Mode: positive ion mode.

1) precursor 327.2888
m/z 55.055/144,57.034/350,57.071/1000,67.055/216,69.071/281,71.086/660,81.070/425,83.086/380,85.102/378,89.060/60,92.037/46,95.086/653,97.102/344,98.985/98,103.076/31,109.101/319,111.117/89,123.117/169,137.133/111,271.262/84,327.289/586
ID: Ion formula C20H39O3+; adduct and structure open. Likely class: Glycerolipids. Retention 997 s.
Peaks:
55.055 C4H7+
57.034 C3H5O+
57.071 C4H9+
67.055 C5H7+
69.071 C5H9+
71.086 C5H11+
81.070 C6H9+
83.086 C6H11+
85.102 C6H13+
95.086 C7H11+
97.102 C7H13+
109.101 C8H13+
111.117 C8H15+
123.117 C9H15+
137.133 C10H17+
327.289 precursor

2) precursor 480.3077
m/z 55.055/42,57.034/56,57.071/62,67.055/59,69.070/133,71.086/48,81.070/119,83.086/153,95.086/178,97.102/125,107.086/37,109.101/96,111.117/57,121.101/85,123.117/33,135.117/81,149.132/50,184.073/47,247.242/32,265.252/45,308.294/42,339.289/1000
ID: [M+H]+ of LPE 18:1, C23H46NO7P (rule-based lipid annotation). Retention 1000 s.
Peaks:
55.055 C4H7+
57.034 C3H5O+
57.071 C4H9+
67.055 C5H7+
69.070 C5H9+
71.086 C5H11+
81.070 C6H9+
83.086 C6H11+
95.086 C7H11+
97.102 C7H13+
109.101 C8H13+
111.117 C8H15+
121.101 C9H13+
135.117 C10H15+
149.132 C11H17+

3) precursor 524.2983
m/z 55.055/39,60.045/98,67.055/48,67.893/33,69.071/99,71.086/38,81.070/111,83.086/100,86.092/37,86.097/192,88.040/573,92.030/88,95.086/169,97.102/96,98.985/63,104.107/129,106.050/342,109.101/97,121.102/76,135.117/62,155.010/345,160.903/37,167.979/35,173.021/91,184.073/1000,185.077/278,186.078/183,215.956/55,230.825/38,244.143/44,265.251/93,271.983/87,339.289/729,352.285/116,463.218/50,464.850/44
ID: Lipid LPS 18:1 (C24H46NO9P, [M+H]+); chains and positions are not fixed. Retention 1001 s.
Peaks:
60.045 C2H6NO+
67.055 C5H7+
69.071 C5H9+
81.070 C6H9+
83.086 C6H11+
86.097 C5H12N+
88.040 C3H6NO2+
95.086 C7H11+
97.102 C7H13+
98.985 H4O4P+
104.107 C5H14NO+
106.050 C3H8NO3+
109.101 C8H13+
121.102 C9H13+
135.117 C10H15+
155.010 C3H8O5P+
173.021 C3H10O6P+
184.073 C5H15NO4P+
352.285 C21H38NO3+

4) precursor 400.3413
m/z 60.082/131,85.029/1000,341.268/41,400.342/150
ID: Ion formula C23H46NO4+; adduct and structure open. Retention 1002 s.
Peaks:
60.082 C3H10N+
85.029 C4H5O2+
400.342 precursor

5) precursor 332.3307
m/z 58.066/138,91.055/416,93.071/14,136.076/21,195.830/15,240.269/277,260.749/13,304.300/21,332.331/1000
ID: Ion formula C23H42N+; adduct and structure open. Likely class: Benzene and substituted derivatives. Retention 1006 s.
Peaks:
58.066 C3H8N+
91.055 C7H7+
240.269 C16H34N+ (loss of C7H8)
304.300 C21H38N+ (loss of C2H4)
332.331 precursor

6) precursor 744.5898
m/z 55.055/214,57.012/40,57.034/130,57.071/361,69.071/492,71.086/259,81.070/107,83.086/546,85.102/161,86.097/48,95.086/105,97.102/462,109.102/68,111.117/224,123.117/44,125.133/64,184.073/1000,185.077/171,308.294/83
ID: [M+H]+ of PC O-34:2, C42H82NO7P (rule-based lipid annotation). Retention 1009 s.
Peaks:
55.055 C4H7+
57.034 C3H5O+
57.071 C4H9+
69.071 C5H9+
71.086 C5H11+
81.070 C6H9+
83.086 C6H11+
85.102 C6H13+
86.097 C5H12N+
95.086 C7H11+
97.102 C7H13+
109.102 C8H13+
111.117 C8H15+
123.117 C9H15+
125.133 C9H17+
184.073 C5H15NO4P+

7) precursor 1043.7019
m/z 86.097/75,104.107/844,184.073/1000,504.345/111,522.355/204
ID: Ion formula C52H105N2O14P2+; adduct and structure open. Likely class: Glycerophospholipids. Retention 1011 s.
Peaks:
86.097 C5H12N+
104.107 C5H14NO+
184.073 C5H15NO4P+
504.345 C30H48O6+•

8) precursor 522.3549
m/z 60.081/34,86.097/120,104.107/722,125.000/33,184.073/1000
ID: Fragments are those of a lysophosphatidylcholine. Mass fits LPC 18:1, C26H52NO7P, as [M+H]+. Retention 1012 s.
Peaks:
86.097 C5H12N+
104.107 C5H14NO+
184.073 C5H15NO4P+

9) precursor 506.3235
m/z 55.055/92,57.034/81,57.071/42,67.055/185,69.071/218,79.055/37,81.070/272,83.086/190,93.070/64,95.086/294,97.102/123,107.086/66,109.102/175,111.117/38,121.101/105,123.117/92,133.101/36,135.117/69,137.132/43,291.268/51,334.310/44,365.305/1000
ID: Fragments are those of a lysophosphatidylethanolamine. Mass fits LPE 20:2, C25H48NO7P, as [M+H]+. Retention 1014 s.
Peaks:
55.055 C4H7+
57.034 C3H5O+
57.071 C4H9+
67.055 C5H7+
69.071 C5H9+
81.070 C6H9+
83.086 C6H11+
93.070 C7H9+
95.086 C7H11+
97.102 C7H13+
107.086 C8H11+
109.102 C8H13+
121.101 C9H13+
123.117 C9H15+
135.117 C10H15+
137.132 C10H17+

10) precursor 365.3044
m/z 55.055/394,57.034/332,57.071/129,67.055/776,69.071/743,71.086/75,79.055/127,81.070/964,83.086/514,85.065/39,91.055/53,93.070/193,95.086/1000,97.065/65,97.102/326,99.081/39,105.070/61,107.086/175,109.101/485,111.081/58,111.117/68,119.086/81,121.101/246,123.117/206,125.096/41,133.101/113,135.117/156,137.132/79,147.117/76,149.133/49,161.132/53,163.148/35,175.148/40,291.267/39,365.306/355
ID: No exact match. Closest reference: MG 16:1 ([M+H-H2O]+ 311.2581), shifted by +54.0470 (+C4H6). Ion formula C23H41O3+. The link is tentative. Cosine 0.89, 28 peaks. Co-elutes with scan 9, which gives this ion as a fragment: possibly formed in the source. Retention 1014 s.
Peaks:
55.055 C4H7+
57.034 C3H5O+
57.071 C4H9+
67.055 C5H7+
69.071 C5H9+
71.086 C5H11+
79.055 C6H7+
81.070 C6H9+
83.086 C6H11+
85.065 C5H9O+
93.070 C7H9+
95.086 C7H11+
97.065 C6H9O+
97.102 C7H13+
107.086 C8H11+
109.101 C8H13+
111.081 C7H11O+
111.117 C8H15+
121.101 C9H13+
123.117 C9H15+
125.096 C8H13O+
133.101 C10H13+
135.117 C10H15+
137.132 C10H17+
147.117 C11H15+
149.133 C11H17+
161.132 C12H17+
163.148 C12H19+
175.148 C13H19+
365.306 precursor

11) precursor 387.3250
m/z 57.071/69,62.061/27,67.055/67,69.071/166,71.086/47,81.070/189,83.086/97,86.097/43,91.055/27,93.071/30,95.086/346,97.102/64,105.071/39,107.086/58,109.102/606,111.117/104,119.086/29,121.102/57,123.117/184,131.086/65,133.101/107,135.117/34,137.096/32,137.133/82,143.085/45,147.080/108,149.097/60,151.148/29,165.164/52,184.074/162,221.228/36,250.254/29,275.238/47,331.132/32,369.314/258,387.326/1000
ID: Ion formula C26H43O2+; adduct and structure open. Retention 1014 s.
Peaks:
57.071 C4H9+
67.055 C5H7+
69.071 C5H9+
71.086 C5H11+
81.070 C6H9+
83.086 C6H11+
91.055 C7H7+
93.071 C7H9+
95.086 C7H11+
97.102 C7H13+
105.071 C8H9+
107.086 C8H11+
109.102 C8H13+
111.117 C8H15+
119.086 C9H11+
121.102 C9H13+
123.117 C9H15+
131.086 C10H11+
133.101 C10H13+
135.117 C10H15+
137.096 C9H13O+
137.133 C10H17+
143.085 C11H11+
147.080 C10H11O+
149.097 C10H13O+
151.148 C11H19+
165.164 C12H21+
221.228 C16H29+
275.238 C19H31O+
387.326 precursor

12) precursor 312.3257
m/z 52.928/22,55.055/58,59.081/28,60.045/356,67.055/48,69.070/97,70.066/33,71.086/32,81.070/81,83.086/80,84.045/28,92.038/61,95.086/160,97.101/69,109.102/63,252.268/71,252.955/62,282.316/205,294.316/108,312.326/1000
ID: Ion formula C20H42NO+; adduct and structure open. Retention 1016 s.
Peaks:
55.055 C4H7+
60.045 C2H6NO+
67.055 C5H7+
69.070 C5H9+
70.066 C4H8N+
71.086 C5H11+
81.070 C6H9+
83.086 C6H11+
95.086 C7H11+
97.101 C7H13+
109.102 C8H13+
282.316 C19H40N+ (loss of CH2O)
294.316 C20H40N+ (loss of H2O)
312.326 precursor

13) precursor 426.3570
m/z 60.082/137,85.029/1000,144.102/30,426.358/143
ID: Ion formula C25H48NO4+; adduct and structure open. Likely class: Fatty Acyls. Retention 1016 s.
Peaks:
60.082 C3H10N+
85.029 C4H5O2+
426.358 precursor

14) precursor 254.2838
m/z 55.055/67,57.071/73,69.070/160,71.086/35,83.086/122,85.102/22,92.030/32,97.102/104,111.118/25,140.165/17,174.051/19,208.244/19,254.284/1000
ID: Ion formula C17H36N+; adduct and structure open. Retention 1019 s.
Peaks:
55.055 C4H7+
57.071 C4H9+
69.070 C5H9+
71.086 C5H11+
83.086 C6H11+
85.102 C6H13+
97.102 C7H13+
111.118 C8H15+
254.284 precursor

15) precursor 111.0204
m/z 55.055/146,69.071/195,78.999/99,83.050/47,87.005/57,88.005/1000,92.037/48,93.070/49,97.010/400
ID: Unassigned. Retention 1020 s.

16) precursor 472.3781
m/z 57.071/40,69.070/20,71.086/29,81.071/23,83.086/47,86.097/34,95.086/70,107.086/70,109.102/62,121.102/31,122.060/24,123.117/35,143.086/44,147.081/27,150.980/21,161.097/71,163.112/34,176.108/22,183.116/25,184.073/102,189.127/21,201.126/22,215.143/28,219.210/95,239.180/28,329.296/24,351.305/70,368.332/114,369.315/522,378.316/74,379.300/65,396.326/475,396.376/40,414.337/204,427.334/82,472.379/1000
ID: Ion formula C30H50NO3+; adduct and structure open. Retention 1023 s.
Peaks:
57.071 C4H9+
71.086 C5H11+
81.071 C6H9+
83.086 C6H11+
86.097 C5H12N+
95.086 C7H11+
107.086 C8H11+
109.102 C8H13+
121.102 C9H13+
122.060 C7H8NO+
123.117 C9H15+
143.086 C11H11+
147.081 C10H11O+
161.097 C11H13O+
163.112 C11H15O+
176.108 C11H14NO+
239.180 C18H23+
368.332 C26H42N+
369.315 C26H41O+
378.316 C27H40N+ (loss of C3H10O3)
379.300 C27H39O+ (loss of C3H11NO2)
396.326 C27H42NO+ (loss of C3H8O2)
414.337 C27H44NO2+ (loss of C3H6O)
472.379 precursor

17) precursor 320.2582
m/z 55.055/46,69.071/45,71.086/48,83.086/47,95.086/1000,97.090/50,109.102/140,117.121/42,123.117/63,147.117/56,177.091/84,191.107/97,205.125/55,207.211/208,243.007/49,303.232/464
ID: Ion formula C20H34NO2+; adduct and structure open. Retention 1027 s.
Peaks:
55.055 C4H7+
69.071 C5H9+
71.086 C5H11+
83.086 C6H11+
95.086 C7H11+
109.102 C8H13+
123.117 C9H15+
147.117 C11H15+
177.091 C11H13O2+
191.107 C12H15O2+
207.211 C15H27+
303.232 C20H31O2+ (loss of NH3)

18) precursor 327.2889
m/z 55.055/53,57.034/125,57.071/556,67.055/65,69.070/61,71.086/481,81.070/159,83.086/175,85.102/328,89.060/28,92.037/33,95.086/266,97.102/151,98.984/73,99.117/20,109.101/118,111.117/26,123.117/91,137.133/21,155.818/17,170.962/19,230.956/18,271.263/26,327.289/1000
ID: Ion formula C20H39O3+; adduct and structure open. Likely class: Glycerolipids. Retention 1030 s.
Peaks:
55.055 C4H7+
57.034 C3H5O+
57.071 C4H9+
67.055 C5H7+
69.070 C5H9+
71.086 C5H11+
81.070 C6H9+
83.086 C6H11+
85.102 C6H13+
95.086 C7H11+
97.102 C7H13+
109.101 C8H13+
111.117 C8H15+
123.117 C9H15+
327.289 precursor

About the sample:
Sample origin: Caenorhabditis elegans
Mass spectrometer: Q Exactive HF
Preparation in this study: Methanol extraction of lyophilized worm pellets or spent medium; Vanquish UHPLC, Hypersil GOLD C18, water-acetonitrile with 0.1% formic acid; Q Exactive HF, positive mode, MS2 acquisition.
Genotype: wild type (N2)
Method: MS2 acquisition: top5
Material: worm body (endo-metabolome)
Dataset: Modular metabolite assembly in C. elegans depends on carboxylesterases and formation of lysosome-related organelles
Tags: metabolomics, C. elegans, carboxylesterase, biosynthesis, Lysosome related organelles, Gut granules
Accession: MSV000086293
